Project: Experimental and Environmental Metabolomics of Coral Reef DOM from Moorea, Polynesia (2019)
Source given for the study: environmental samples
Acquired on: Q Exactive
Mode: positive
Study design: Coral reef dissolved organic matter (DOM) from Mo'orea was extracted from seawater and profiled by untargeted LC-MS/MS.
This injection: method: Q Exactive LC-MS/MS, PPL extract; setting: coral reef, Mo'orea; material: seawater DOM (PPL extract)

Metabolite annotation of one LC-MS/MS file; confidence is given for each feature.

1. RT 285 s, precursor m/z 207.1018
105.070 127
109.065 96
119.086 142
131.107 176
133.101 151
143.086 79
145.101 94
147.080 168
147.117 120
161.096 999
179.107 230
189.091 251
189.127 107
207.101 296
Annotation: Ion formula C12H15O3+; adduct and structure open.
Peaks: 207.101 C12H15O3+ precursor; 189.091 C12H13O2+ loss of H2O; 179.107 C11H15O2+ loss of CO; 161.096 C11H13O+ loss of CH2O2; 147.080 C10H11O+ loss of C2H4O2; 143.086 C11H11+ loss of CH2O2 + H2O; 119.086 C9H11+ loss of C3H4O3; 109.065 C7H9O+ loss of C5H6O2; 105.070 C8H9+

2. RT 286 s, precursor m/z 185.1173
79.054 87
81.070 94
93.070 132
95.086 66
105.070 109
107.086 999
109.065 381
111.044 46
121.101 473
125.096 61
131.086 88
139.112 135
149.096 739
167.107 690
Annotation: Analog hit: Loliolide | CC1(C)CC(O)CC2(C)OC(=O)C=C12 | [M+H]+ | delta -12.0000 | -C. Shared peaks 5, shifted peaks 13. So [M+H]+ of C10H16O3. The formula is firmer than the structure.
Peaks: 139.112 C9H15O+ loss of CH2O2; 131.086 C10H11+ loss of 3 H2O; 111.044 C6H7O2+ loss of C4H10O; 109.065 C7H9O+ loss of C3H8O2; 107.086 C8H11+ loss of C2H6O3; 105.070 C8H9+ loss of C2H8O3; 95.086 C7H11+ loss of C3H6O3; 93.070 C7H9+ loss of C3H8O3; 81.070 C6H9+; 79.054 C6H7+

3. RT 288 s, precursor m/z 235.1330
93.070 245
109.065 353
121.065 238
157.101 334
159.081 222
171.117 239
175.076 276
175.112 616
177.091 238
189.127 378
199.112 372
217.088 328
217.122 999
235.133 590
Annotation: Ion formula C14H19O3+; adduct and structure open.
Peaks: 235.133 C14H19O3+ precursor; 217.122 C14H17O2+ loss of H2O; 199.112 C14H15O+ loss of 2 H2O; 189.127 C13H17O+ loss of CH2O2; 177.091 C11H13O2+ loss of C3H6O; 175.112 C12H15O+ loss of C2H4O2; 175.076 C11H11O2+ loss of C3H8O; 171.117 C13H15+ loss of CH2O2 + H2O; 159.081 C11H11O+ loss of C3H8O2; 157.101 C12H13+ loss of C2H6O3; 109.065 C7H9O+; 93.070 C7H9+

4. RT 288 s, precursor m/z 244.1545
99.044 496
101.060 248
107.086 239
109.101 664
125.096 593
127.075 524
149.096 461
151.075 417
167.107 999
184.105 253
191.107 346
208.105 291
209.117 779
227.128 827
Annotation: Ion formula C12H22NO4+; adduct and structure open.
Peaks: 227.128 C12H19O4+ loss of NH3; 209.117 C12H17O3+ loss of H2O + NH3; 191.107 C12H15O2+ loss of 2 H2O + NH3; 151.075 C9H11O2+ loss of C3H11NO2; 109.101 C8H13+; 107.086 C8H11+; 101.060 C5H9O2+; 99.044 C5H7O2+

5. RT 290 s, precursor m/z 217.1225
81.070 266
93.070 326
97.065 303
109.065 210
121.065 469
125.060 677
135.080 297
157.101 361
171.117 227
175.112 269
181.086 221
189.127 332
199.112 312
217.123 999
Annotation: Ion formula C14H17O2+; adduct and structure open. May be an in-source fragment of 3.
Peaks: 217.123 C14H17O2+ precursor; 199.112 C14H15O+ loss of H2O; 189.127 C13H17O+ loss of CO; 175.112 C12H15O+ loss of C2H2O; 171.117 C13H15+ loss of CH2O2; 157.101 C12H13+ loss of C2H4O2; 109.065 C7H9O+; 97.065 C6H9O+; 93.070 C7H9+; 81.070 C6H9+

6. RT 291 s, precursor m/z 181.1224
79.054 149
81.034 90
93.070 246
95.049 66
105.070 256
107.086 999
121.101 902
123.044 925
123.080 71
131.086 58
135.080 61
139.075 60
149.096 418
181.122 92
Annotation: Ion formula C11H17O2+; adduct and structure open.
Peaks: 181.122 C11H17O2+ precursor; 131.086 C10H11+ loss of CH6O2; 123.044 C7H7O2+ loss of C4H10; 107.086 C8H11+ loss of C3H6O2; 105.070 C8H9+ loss of C3H8O2; 95.049 C6H7O+ loss of C5H10O; 93.070 C7H9+ loss of C4H8O2; 81.034 C5H5O+; 79.054 C6H7+

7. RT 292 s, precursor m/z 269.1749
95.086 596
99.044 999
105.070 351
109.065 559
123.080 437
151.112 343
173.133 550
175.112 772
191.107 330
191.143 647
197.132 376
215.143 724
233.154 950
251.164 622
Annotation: Ion formula C15H25O4+; adduct and structure open.
Peaks: 251.164 C15H23O3+ loss of H2O; 233.154 C15H21O2+ loss of 2 H2O; 215.143 C15H19O+ loss of 3 H2O; 197.132 C15H17+ loss of H8O4; 191.143 C13H19O+ loss of C2H6O3; 191.107 C12H15O2+ loss of C3H10O2; 175.112 C12H15O+ loss of C3H10O3; 173.133 C13H17+ loss of C2H8O4; 151.112 C10H15O+; 109.065 C7H9O+; 105.070 C8H9+; 99.044 C5H7O2+; 95.086 C7H11+

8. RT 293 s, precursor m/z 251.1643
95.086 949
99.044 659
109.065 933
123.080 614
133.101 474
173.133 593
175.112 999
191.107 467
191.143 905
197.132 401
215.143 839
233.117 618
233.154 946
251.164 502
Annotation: Ion formula C15H23O3+; adduct and structure open. Possibly an in-source product of 7.
Peaks: 251.164 C15H23O3+ precursor; 233.154 C15H21O2+ loss of H2O; 215.143 C15H19O+ loss of 2 H2O; 197.132 C15H17+ loss of 3 H2O; 191.143 C13H19O+ loss of C2H4O2; 191.107 C12H15O2+ loss of C3H8O; 175.112 C12H15O+ loss of C3H8O2; 173.133 C13H17+ loss of C2H6O3; 109.065 C7H9O+; 99.044 C5H7O2+; 95.086 C7H11+

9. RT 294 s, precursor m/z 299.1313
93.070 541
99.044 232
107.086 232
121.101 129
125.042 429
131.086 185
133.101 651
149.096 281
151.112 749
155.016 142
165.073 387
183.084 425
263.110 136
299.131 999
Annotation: Ion formula C15H23O4S+; adduct and structure open.
Peaks: 299.131 C15H23O4S+ precursor; 263.110 C15H19O2S+ loss of 2 H2O; 183.084 C10H15OS+; 165.073 C10H13S+; 155.016 C7H7O2S+; 151.112 C10H15O+; 131.086 C10H11+; 125.042 C7H9S+; 107.086 C8H11+; 99.044 C5H7O2+; 93.070 C7H9+

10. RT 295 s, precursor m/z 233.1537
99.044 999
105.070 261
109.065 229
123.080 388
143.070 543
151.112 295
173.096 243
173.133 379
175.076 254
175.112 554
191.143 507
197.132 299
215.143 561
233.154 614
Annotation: Ion formula C15H21O2+; adduct and structure open. May be an in-source fragment of 7.
Peaks: 233.154 C15H21O2+ precursor; 215.143 C15H19O+ loss of H2O; 197.132 C15H17+ loss of 2 H2O; 191.143 C13H19O+ loss of C2H2O; 175.112 C12H15O+ loss of C3H6O; 175.076 C11H11O2+ loss of C4H10; 173.133 C13H17+ loss of C2H4O2; 173.096 C12H13O+ loss of C3H8O; 151.112 C10H15O+ loss of C5H6O; 109.065 C7H9O+; 105.070 C8H9+; 99.044 C5H7O2+

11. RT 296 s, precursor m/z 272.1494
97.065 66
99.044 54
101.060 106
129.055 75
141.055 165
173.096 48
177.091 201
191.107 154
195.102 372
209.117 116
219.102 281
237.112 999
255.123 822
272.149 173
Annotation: Ion C13H22NO5+, likely [M+NH4]+ of C13H18O5; structure open.
Peaks: 272.149 C13H22NO5+ precursor; 255.123 C13H19O5+ loss of NH3; 237.112 C13H17O4+ loss of H2O + NH3; 219.102 C13H15O3+ loss of 2 H2O + NH3; 209.117 C12H17O3+ loss of CH5NO2; 195.102 C11H15O3+ loss of C2H7NO2; 191.107 C12H15O2+ loss of CH7NO3; 177.091 C11H13O2+ loss of C2H9NO3; 173.096 C12H13O+ loss of CH9NO4; 141.055 C7H9O3+; 129.055 C6H9O3+; 101.060 C5H9O2+; 99.044 C5H7O2+; 97.065 C6H9O+

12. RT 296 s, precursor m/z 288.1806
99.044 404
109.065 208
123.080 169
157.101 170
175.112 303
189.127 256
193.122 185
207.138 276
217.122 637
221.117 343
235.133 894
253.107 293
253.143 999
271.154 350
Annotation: Ion formula C14H26NO5+; adduct and structure open.
Peaks: 271.154 C14H23O5+ loss of NH3; 253.143 C14H21O4+ loss of H2O + NH3; 235.133 C14H19O3+ loss of 2 H2O + NH3; 221.117 C13H17O3+ loss of CH9NO2; 217.122 C14H17O2+ loss of H9NO3; 207.138 C13H19O2+ loss of CH7NO3; 193.122 C12H17O2+ loss of C2H9NO3; 189.127 C13H17O+ loss of CH9NO4; 175.112 C12H15O+; 157.101 C12H13+; 109.065 C7H9O+; 99.044 C5H7O2+

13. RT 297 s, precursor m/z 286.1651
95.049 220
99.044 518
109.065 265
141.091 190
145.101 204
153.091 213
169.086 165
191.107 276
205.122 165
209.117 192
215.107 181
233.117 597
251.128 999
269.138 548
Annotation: Ion C14H24NO5+, likely [M+NH4]+ of C14H20O5; structure open.
Peaks: 269.138 C14H21O5+ loss of NH3; 251.128 C14H19O4+ loss of H2O + NH3; 233.117 C14H17O3+ loss of 2 H2O + NH3; 215.107 C14H15O2+ loss of H9NO3; 209.117 C12H17O3+ loss of C2H7NO2; 205.122 C13H17O2+ loss of CH7NO3; 191.107 C12H15O2+ loss of C2H9NO3; 169.086 C9H13O3+; 141.091 C8H13O2+; 109.065 C7H9O+; 99.044 C5H7O2+; 95.049 C6H7O+

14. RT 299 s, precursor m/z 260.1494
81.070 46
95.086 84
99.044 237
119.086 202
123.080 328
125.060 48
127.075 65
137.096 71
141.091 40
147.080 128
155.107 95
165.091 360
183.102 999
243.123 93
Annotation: Ion formula C12H22NO5+; adduct and structure open.
Peaks: 243.123 C12H19O5+ loss of NH3; 183.102 C10H15O3+ loss of C2H7NO2; 155.107 C9H15O2+; 147.080 C10H11O+; 119.086 C9H11+; 99.044 C5H7O2+; 95.086 C7H11+; 81.070 C6H9+

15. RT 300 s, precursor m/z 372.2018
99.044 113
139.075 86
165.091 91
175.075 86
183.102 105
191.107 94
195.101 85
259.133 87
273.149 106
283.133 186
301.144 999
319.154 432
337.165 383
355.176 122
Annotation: Ion C18H30NO7+, likely [M+NH4]+ of C18H26O7; structure open.
Peaks: 355.176 C18H27O7+ loss of NH3; 337.165 C18H25O6+ loss of H2O + NH3; 319.154 C18H23O5+ loss of 2 H2O + NH3; 301.144 C18H21O4+ loss of H9NO3; 283.133 C18H19O3+ loss of H11NO4; 273.149 C17H21O3+ loss of CH9NO4; 259.133 C16H19O3+; 195.101 C11H15O3+; 191.107 C12H15O2+; 183.102 C10H15O3+; 175.075 C11H11O2+; 99.044 C5H7O2+

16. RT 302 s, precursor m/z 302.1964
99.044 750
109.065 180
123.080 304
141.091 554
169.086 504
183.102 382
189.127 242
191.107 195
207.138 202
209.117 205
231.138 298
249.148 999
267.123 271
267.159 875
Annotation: Ion C15H28NO5+, likely [M+NH4]+ of C15H24O5; structure open.
Peaks: 267.159 C15H23O4+ loss of H2O + NH3; 249.148 C15H21O3+ loss of 2 H2O + NH3; 231.138 C15H19O2+ loss of H9NO3; 209.117 C12H17O3+ loss of C3H11NO2; 207.138 C13H19O2+ loss of C2H9NO3; 191.107 C12H15O2+; 189.127 C13H17O+; 183.102 C10H15O3+; 169.086 C9H13O3+; 141.091 C8H13O2+; 109.065 C7H9O+; 99.044 C5H7O2+

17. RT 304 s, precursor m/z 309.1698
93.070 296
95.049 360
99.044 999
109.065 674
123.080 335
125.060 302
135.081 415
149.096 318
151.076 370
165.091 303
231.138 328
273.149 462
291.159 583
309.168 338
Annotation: Ion formula C17H25O5+; adduct and structure open.
Peaks: 309.168 C17H25O5+ precursor; 291.159 C17H23O4+ loss of H2O; 273.149 C17H21O3+ loss of 2 H2O; 231.138 C15H19O2+ loss of C2H6O3; 151.076 C9H11O2+; 109.065 C7H9O+; 99.044 C5H7O2+; 95.049 C6H7O+; 93.070 C7H9+

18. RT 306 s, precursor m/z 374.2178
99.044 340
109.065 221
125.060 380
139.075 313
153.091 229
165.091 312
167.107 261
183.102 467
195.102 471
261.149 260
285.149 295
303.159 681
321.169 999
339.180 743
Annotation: Ion C18H32NO7+, likely [M+NH4]+ of C18H28O7; structure open.
Peaks: 339.180 C18H27O6+ loss of H2O + NH3; 321.169 C18H25O5+ loss of 2 H2O + NH3; 303.159 C18H23O4+ loss of H9NO3; 285.149 C18H21O3+ loss of H11NO4; 261.149 C16H21O3+; 195.102 C11H15O3+; 183.102 C10H15O3+; 109.065 C7H9O+; 99.044 C5H7O2+

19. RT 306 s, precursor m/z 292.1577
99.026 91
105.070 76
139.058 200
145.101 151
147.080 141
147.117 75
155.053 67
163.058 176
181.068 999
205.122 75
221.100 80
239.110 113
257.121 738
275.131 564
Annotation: Ion formula C13H26NO4S+; adduct and structure open.
Peaks: 275.131 C13H23O4S+ loss of NH3; 257.121 C13H21O3S+ loss of H2O + NH3; 239.110 C13H19O2S+ loss of 2 H2O + NH3; 221.100 C13H17OS+ loss of H9NO3; 205.122 C13H17O2+ loss of H9NO2S; 181.068 C10H13OS+; 163.058 C10H11S+; 155.053 C8H11OS+; 147.117 C11H15+; 147.080 C10H11O+; 139.058 C8H11S+; 105.070 C8H9+; 99.026 C5H7S+

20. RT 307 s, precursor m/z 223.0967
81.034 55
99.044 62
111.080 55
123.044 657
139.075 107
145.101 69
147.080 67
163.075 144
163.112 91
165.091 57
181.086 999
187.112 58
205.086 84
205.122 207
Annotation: Ion formula C12H15O4+; adduct and structure open.
Peaks: 205.086 C12H13O3+ loss of H2O; 181.086 C10H13O3+ loss of C2H2O; 163.075 C10H11O2+ loss of C2H4O2; 147.080 C10H11O+ loss of C2H4O3; 123.044 C7H7O2+; 111.080 C7H11O+; 99.044 C5H7O2+; 81.034 C5H5O+

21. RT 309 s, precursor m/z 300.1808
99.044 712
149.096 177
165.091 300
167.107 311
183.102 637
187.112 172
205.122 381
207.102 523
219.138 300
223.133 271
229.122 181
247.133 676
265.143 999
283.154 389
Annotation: Ion C15H26NO5+, likely [M+NH4]+ of C15H22O5; structure open.
Peaks: 283.154 C15H23O5+ loss of NH3; 265.143 C15H21O4+ loss of H2O + NH3; 247.133 C15H19O3+ loss of 2 H2O + NH3; 229.122 C15H17O2+ loss of H9NO3; 223.133 C13H19O3+ loss of C2H7NO2; 219.138 C14H19O2+ loss of CH7NO3; 207.102 C12H15O3+ loss of C3H11NO2; 205.122 C13H17O2+ loss of C2H9NO3; 187.112 C13H15O+; 183.102 C10H15O3+; 99.044 C5H7O2+

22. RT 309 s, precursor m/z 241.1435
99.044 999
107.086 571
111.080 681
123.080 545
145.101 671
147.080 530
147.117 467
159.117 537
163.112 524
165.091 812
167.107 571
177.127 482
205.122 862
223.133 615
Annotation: Ion C13H21O4+, likely [M+H]+ of C13H20O4; structure open.
Peaks: 223.133 C13H19O3+ loss of H2O; 205.122 C13H17O2+ loss of 2 H2O; 177.127 C12H17O+ loss of CH2O2 + H2O; 163.112 C11H15O+ loss of C2H6O3; 159.117 C12H15+ loss of CH6O4; 147.117 C11H15+ loss of C2H6O4; 147.080 C10H11O+ loss of C3H10O3; 111.080 C7H11O+; 107.086 C8H11+; 99.044 C5H7O2+

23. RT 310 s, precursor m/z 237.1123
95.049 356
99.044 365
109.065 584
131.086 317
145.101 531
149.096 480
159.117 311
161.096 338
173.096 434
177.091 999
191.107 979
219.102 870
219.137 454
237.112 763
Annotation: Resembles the [M+H-H2O]+ spectrum of artemisinin (CC1CCC2C(C)C(=O)OC3OC4(C)CCC1C32OO4, m/z 265.1434); the precursor differs by -C2H4. (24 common, 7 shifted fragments) Ion formula C13H17O4+. The formula is firmer than the structure.
Peaks: 237.112 C13H17O4+ precursor; 219.102 C13H15O3+ loss of H2O; 191.107 C12H15O2+ loss of CH2O2; 177.091 C11H13O2+ loss of C2H4O2; 173.096 C12H13O+ loss of CH2O2 + H2O; 161.096 C11H13O+ loss of C2H4O3; 159.117 C12H15+ loss of CH2O4; 131.086 C10H11+; 109.065 C7H9O+; 95.049 C6H7O+

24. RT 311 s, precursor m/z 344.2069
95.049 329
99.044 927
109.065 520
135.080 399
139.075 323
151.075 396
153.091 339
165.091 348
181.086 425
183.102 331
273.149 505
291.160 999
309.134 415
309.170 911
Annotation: Ion C17H30NO6+, likely [M+NH4]+ of C17H26O6; structure open.
Peaks: 309.170 C17H25O5+ loss of H2O + NH3; 291.160 C17H23O4+ loss of 2 H2O + NH3; 273.149 C17H21O3+ loss of H9NO3; 183.102 C10H15O3+; 181.086 C10H13O3+; 151.075 C9H11O2+; 109.065 C7H9O+; 99.044 C5H7O2+; 95.049 C6H7O+

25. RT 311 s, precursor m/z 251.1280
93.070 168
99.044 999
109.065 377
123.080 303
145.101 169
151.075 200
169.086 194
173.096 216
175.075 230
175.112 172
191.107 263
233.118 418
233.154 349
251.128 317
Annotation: Ion formula C14H19O4+; adduct and structure open.
Peaks: 251.128 C14H19O4+ precursor; 233.118 C14H17O3+ loss of H2O; 191.107 C12H15O2+ loss of C2H4O2; 175.112 C12H15O+ loss of C2H4O3; 175.075 C11H11O2+ loss of C3H8O2; 173.096 C12H13O+ loss of C2H6O3; 169.086 C9H13O3+ loss of C5H6O; 151.075 C9H11O2+; 109.065 C7H9O+; 99.044 C5H7O2+; 93.070 C7H9+

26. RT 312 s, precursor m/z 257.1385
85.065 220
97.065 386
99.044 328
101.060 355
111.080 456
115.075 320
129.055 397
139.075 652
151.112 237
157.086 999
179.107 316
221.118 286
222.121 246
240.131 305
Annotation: Ion C13H21O5+, likely [M+H]+ of C13H20O5; structure open.
Peaks: 221.118 C13H17O3+ loss of 2 H2O; 179.107 C11H15O2+ loss of C2H6O3; 157.086 C8H13O3+; 151.112 C10H15O+; 129.055 C6H9O3+; 115.075 C6H11O2+; 111.080 C7H11O+; 101.060 C5H9O2+; 99.044 C5H7O2+; 97.065 C6H9O+; 85.065 C5H9O+

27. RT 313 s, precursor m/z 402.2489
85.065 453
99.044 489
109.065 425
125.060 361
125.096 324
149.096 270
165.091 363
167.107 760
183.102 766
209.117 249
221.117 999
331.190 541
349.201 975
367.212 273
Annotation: Ion C20H36NO7+, likely [M+NH4]+ of C20H32O7; structure open.
Peaks: 367.212 C20H31O6+ loss of H2O + NH3; 349.201 C20H29O5+ loss of 2 H2O + NH3; 331.190 C20H27O4+ loss of H9NO3; 221.117 C13H17O3+; 209.117 C12H17O3+; 183.102 C10H15O3+; 109.065 C7H9O+; 99.044 C5H7O2+; 85.065 C5H9O+

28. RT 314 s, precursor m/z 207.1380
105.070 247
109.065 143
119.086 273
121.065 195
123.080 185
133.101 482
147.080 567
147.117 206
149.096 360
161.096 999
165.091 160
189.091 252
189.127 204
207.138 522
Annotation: Ion formula C13H19O2+; adduct and structure open.
Peaks: 207.138 C13H19O2+ precursor; 189.127 C13H17O+ loss of H2O; 161.096 C11H13O+ loss of C2H6O; 147.117 C11H15+ loss of C2H4O2; 147.080 C10H11O+ loss of C3H8O; 119.086 C9H11+ loss of C4H8O2; 109.065 C7H9O+ loss of C6H10O; 105.070 C8H9+

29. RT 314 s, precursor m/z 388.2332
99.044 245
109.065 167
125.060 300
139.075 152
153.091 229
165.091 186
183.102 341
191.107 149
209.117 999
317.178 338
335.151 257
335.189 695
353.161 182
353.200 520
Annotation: Ion C19H34NO7+, likely [M+NH4]+ of C19H30O7; structure open.
Peaks: 209.117 C12H17O3+; 191.107 C12H15O2+; 183.102 C10H15O3+; 109.065 C7H9O+; 99.044 C5H7O2+

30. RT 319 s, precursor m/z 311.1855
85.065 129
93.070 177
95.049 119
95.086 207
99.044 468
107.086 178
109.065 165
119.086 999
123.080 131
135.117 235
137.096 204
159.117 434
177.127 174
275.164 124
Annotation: Ion formula C17H27O5+; adduct and structure open.
Peaks: 275.164 C17H23O3+ loss of 2 H2O; 177.127 C12H17O+; 159.117 C12H15+; 135.117 C10H15+; 119.086 C9H11+; 109.065 C7H9O+; 107.086 C8H11+; 99.044 C5H7O2+; 95.086 C7H11+; 95.049 C6H7O+; 93.070 C7H9+; 85.065 C5H9O+
